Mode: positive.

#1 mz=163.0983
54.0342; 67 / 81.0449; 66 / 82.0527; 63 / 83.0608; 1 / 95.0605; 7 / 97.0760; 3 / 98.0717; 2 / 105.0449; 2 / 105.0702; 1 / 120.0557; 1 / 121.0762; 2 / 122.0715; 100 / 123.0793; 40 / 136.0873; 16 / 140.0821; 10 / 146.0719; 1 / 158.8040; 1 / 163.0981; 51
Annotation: The ion is C8H11N4+. Retention time: 553 s.
Peak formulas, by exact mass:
54.0342: C3H4N+
81.0449: C4H5N2+
95.0605: C5H7N2+
122.0715: C6H8N3+
123.0793: C6H9N3+•
136.0873: C7H10N3+
163.0981: C8H11N4+ (precursor)

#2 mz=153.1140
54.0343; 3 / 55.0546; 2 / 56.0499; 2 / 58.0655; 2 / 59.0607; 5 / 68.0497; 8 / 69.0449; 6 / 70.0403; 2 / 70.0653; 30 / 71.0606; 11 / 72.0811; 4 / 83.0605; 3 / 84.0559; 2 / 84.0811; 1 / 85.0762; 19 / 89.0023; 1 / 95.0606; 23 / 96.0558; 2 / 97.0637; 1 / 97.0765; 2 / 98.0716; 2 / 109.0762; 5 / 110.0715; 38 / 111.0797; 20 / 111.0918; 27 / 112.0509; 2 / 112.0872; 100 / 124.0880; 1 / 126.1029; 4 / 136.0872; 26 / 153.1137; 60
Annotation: The ion is C7H13N4+. Retention time: 553 s.
Peak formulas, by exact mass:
59.0607: C2H7N2+
68.0497: C4H6N+
69.0449: C3H5N2+
70.0653: C4H8N+
71.0606: C3H7N2+
72.0811: C4H10N+
85.0762: C4H9N2+
95.0606: C5H7N2+
109.0762: C6H9N2+
110.0715: C5H8N3+
111.0918: C6H11N2+
112.0872: C5H10N3+
126.1029: C6H12N3+
136.0872: C7H10N3+
153.1137: C7H13N4+ (precursor)

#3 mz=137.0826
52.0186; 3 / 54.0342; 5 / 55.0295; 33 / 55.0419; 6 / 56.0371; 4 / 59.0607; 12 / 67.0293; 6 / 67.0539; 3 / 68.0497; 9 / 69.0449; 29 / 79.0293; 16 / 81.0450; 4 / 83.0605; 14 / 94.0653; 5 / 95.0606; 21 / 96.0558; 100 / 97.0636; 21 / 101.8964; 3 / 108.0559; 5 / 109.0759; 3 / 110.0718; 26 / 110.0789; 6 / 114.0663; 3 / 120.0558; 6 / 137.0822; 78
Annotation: The ion is C6H9N4+. Retention time: 553 s.
Peak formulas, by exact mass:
54.0342: C3H4N+
55.0295: C2H3N2+
59.0607: C2H7N2+
67.0293: C3H3N2+
68.0497: C4H6N+
69.0449: C3H5N2+
79.0293: C4H3N2+
81.0450: C4H5N2+
83.0605: C4H7N2+
95.0606: C5H7N2+
96.0558: C4H6N3+
108.0559: C5H6N3+
110.0718: C5H8N3+
120.0558: C6H6N3+
137.0822: C6H9N4+ (precursor)

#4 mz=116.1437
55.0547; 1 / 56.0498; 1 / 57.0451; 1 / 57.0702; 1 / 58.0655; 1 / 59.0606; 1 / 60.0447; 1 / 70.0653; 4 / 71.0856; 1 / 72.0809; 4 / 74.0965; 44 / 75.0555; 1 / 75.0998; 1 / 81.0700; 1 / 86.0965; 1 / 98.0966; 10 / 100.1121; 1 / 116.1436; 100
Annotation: Ion C7H18N+, likely [M+H]+ of C7H17N; structure open. Class: Organonitrogen compounds. Retention time: 553 s.
Peak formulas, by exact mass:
72.0809: C4H10N+
74.0965: C4H12N+
116.1436: C7H18N+ (precursor)
Ranked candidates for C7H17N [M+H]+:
N,N-diethylpropan-2-amine, CCN(CC)C(C)C 0.10
CCCN(CC)CC 0.06
something else 0.84

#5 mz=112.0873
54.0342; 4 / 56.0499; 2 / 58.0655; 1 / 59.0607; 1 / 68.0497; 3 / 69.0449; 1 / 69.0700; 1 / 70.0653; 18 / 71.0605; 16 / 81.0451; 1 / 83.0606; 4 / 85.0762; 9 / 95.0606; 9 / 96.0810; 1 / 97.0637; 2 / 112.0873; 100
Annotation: The ion is C5H10N3+. Retention time: 553 s.
Peak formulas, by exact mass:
54.0342: C3H4N+
56.0499: C3H6N+
58.0655: C3H8N+
59.0607: C2H7N2+
68.0497: C4H6N+
69.0449: C3H5N2+
70.0653: C4H8N+
71.0605: C3H7N2+
83.0606: C4H7N2+
85.0762: C4H9N2+
95.0606: C5H7N2+
112.0873: C5H10N3+ (precursor)

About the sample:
Source: Mus musculus
Acquired on: Q Exactive
Title: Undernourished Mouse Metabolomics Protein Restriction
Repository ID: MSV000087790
